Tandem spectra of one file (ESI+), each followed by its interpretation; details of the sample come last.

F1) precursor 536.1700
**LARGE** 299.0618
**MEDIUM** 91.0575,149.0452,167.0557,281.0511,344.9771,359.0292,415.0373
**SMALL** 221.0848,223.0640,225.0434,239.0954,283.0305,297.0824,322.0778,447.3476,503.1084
Not annotated. Retention 12.1 min.

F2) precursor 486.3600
**LARGE** 137.1327 [C10H17+],469.3319 [C30H45O4+ (loss of NH3)]
**MEDIUM** 81.0701 [C6H9+],95.0856 [C7H11+],109.1013 [C8H13+],454.3658
**SMALL** 93.0700,105.0699,107.0856,123.1170 [C9H15+],205.1211,409.3116 [C28H41O2+ (loss of C2H7NO2)]
Ion C30H48NO4+, likely [M+NH4]+ of C30H44O4; structure open. Confidence 0.99. Retention 11.8 min.

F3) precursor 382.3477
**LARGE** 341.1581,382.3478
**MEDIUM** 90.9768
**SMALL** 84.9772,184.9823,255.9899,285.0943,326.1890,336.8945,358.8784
No confident match or formula. Retention 13.1 min.

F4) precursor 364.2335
**LARGE** 129.0185 [C5H5O4+],185.0811 [C9H13O4+],347.1854
**MEDIUM** 95.0856 [C7H11+],101.0597 [C5H9O2+],157.0132 [C6H5O5+],217.1067 [C10H17O5+],259.1535 [C13H23O5+],287.1642,311.1645,329.1752
**SMALL** 88.0760,107.0864 [C8H11+],143.0336 [C6H7O4+],209.1321,245.1176,255.1375,346.1692
Ion C17H34NO7+, likely [M+NH4]+ of C17H30O7; structure open. Confidence 0.93. Retention 13.4 min.
Chance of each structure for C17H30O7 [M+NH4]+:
0.41 CCCCOC(=O)CC(O)(CC(=O)OCCC)C(=O)OCCCC
0.04 CCCCOC(=O)CC(O)(CC(=O)OCCCC)C(=O)OCCC (in silico)
0.04 CCCCOC(=O)CC(CC(=O)OC)(OCCCC)C(=O)OCC
0.51 not listed

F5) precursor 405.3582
**LARGE** 89.0599,133.0861
**MEDIUM** 85.1014 [C6H13+],195.1230 [C8H19O5+]
**SMALL** 81.0702,83.0859,87.0442,97.1013,99.1169,107.0704 [C4H11O3+],111.1170,151.0970 [C6H15O4+],177.1126,405.3610 [C23H49O5+ precursor]
Composition C23H49O5+; not identified further. Class: Organooxygen compounds. Confidence 1.00. Retention 11.6 min.

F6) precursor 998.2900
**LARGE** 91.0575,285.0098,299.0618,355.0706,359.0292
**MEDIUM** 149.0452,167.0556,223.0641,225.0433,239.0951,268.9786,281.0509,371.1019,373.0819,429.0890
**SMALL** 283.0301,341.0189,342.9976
Not annotated. Retention 12.3 min.

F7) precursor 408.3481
**LARGE** 112.0758 [C6H10NO+],144.1021 [C7H14NO2+]
**MEDIUM** 126.0916 [C7H12NO+]
**SMALL** 83.0858,84.0809 [C5H10N+],85.0650,89.0599,95.0494,95.0857,97.1013,109.0654,109.1016,121.1016,127.0756,144.1391 [C8H18NO+],195.1239,299.2021,359.2944
Composition C25H46NO3+; not identified further. Confidence 0.93. Retention 11.6 min.

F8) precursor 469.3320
**LARGE** 95.0856 [C7H11+],109.1013 [C8H13+],137.1327 [C10H17+],469.3311 [C30H45O4+ precursor]
**MEDIUM** 81.0702 [C6H9+],93.0699 [C7H9+],105.0701 [C8H9+],107.0857 [C8H11+],123.1170 [C9H15+]
**SMALL** 97.1013 [C7H13+],119.0858 [C9H11+],121.1013 [C9H13+],133.1013 [C10H13+],135.1168 [C10H15+],145.1017,147.1166 [C11H15+],159.1171 [C12H15+],409.3098 [C28H41O2+ (loss of C2H4O2)]
Composition C30H45O4+; not identified further. Confidence 1.00. Co-elutes with F2, which gives this ion as a fragment: possibly formed in the source. Retention 11.8 min.

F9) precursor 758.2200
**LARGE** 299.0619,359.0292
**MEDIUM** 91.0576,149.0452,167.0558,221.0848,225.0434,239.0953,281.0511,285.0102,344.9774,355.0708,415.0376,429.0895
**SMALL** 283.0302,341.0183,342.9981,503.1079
Unknown. Retention 12.9 min.

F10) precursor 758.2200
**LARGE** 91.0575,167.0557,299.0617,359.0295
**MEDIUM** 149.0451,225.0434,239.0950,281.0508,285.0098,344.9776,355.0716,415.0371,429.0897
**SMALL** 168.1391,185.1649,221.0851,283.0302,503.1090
Unassigned. Retention 12.8 min.

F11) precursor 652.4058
**LARGE** 109.1013 [C8H13+],157.1015 [C12H13+],169.1015 [C13H13+],171.1170 [C13H15+],197.1329 [C15H17+],253.1955 [C19H25+],271.2050 [C19H27O+],281.1902 [C20H25O+],299.2001 [C20H27O2+]
**MEDIUM** 105.0700 [C8H9+],143.0857 [C11H11+],145.1014,159.1167 [C12H15+],173.1327 [C13H17+],183.1165 [C14H15+],211.1484 [C16H19+],215.1436 [C15H19O+],217.1225 [C14H17O2+]
Ion C35H58NO10+, likely [M+NH4]+ of C35H54O10; structure open. Confidence 0.96. Retention 11.6 min.

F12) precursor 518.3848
**LARGE** 501.3580 [C31H49O5+ (loss of NH3)]
**MEDIUM** 81.0702 [C6H9+],83.0857 [C6H11+],95.0856 [C7H11+],105.0700 [C8H9+],109.1014 [C8H13+],123.1169 [C9H15+],137.1328 [C10H17+],331.1904 [C20H27O4+],469.3305 [C30H45O4+ (loss of CH7NO)]
**SMALL** 97.1013 [C7H13+],107.0857 [C8H11+],119.0857 [C9H11+],121.1013 [C9H13+],133.1015 [C10H13+],147.1172 [C11H15+],271.1701 [C18H23O2+],317.1754 [C19H25O4+]
Ion C31H52NO5+, likely [M+NH4]+ of C31H48O5; structure open. Confidence 0.98. Retention 11.5 min.

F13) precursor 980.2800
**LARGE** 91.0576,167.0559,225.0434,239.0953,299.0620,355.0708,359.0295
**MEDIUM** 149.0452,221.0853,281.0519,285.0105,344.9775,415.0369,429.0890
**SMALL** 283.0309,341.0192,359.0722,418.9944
No annotation. Retention 13.0 min.

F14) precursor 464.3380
**LARGE** 383.2588 [C25H35O3+ (loss of C2H11NO2)],415.2849 [C26H39O4+ (loss of CH7NO)]
**MEDIUM** 81.0702 [C6H9+],93.0703 [C7H9+],95.0858 [C7H11+],97.0653 [C6H9O+],97.1017 [C7H13+],107.0859 [C8H11+],109.1013 [C8H13+],121.1017 [C9H13+],125.0967 [C8H13O+],133.1017 [C10H13+],151.0760 [C9H11O2+],183.1033,183.9929,227.1453,255.1391 [C17H19O2+],365.2477 [C25H33O2+ (loss of C2H13NO3)]
Ion C27H46NO5+, likely [M+NH4]+ of C27H42O5; structure open. Confidence 0.93. Retention 11.5 min.

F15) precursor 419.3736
**LARGE** 89.0599,133.0861
**MEDIUM** 85.1014 [C6H13+],195.1229 [C8H19O5+]
**SMALL** 83.0858,95.0856,97.1013,99.1171,107.0703 [C4H11O3+],109.1016,111.1168,151.0966 [C6H15O4+],177.1127
Composition C24H51O5+; not identified further. Confidence 1.00. Retention 11.9 min.

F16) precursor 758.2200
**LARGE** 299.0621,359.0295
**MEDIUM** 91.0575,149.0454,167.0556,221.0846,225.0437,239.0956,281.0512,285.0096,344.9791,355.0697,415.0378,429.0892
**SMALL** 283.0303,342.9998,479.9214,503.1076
Unassigned. Retention 13.0 min.

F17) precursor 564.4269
**LARGE** 111.1170 [C8H15+]
**MEDIUM** 105.0701 [C8H9+],109.1014 [C8H13+],171.1170 [C13H15+],197.1327 [C15H17+],199.1697 [C12H23O2+],253.1957 [C19H25+],281.1905 [C20H25O+],299.2009 [C20H27O2+]
**SMALL** 81.0702 [C6H9+],93.0702 [C7H9+],131.0858,143.0860 [C11H11+],145.1011,155.0860 [C12H11+],213.1280 [C15H17O+],215.1440 [C15H19O+],217.1229 [C14H17O2+]
Level 4: C33H58NO6+. Retention 12.3 min.

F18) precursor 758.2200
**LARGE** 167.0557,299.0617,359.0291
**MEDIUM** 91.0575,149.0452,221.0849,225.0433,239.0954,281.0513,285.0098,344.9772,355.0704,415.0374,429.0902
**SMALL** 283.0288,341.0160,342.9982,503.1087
Not annotated. Retention 12.9 min.

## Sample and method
Source given for the study: environmental samples
Mass spectrometer: Q Exactive
Material: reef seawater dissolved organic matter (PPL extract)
Extract: solid-phase extraction (PPL)
Setting: coral reef, Moorea
Title: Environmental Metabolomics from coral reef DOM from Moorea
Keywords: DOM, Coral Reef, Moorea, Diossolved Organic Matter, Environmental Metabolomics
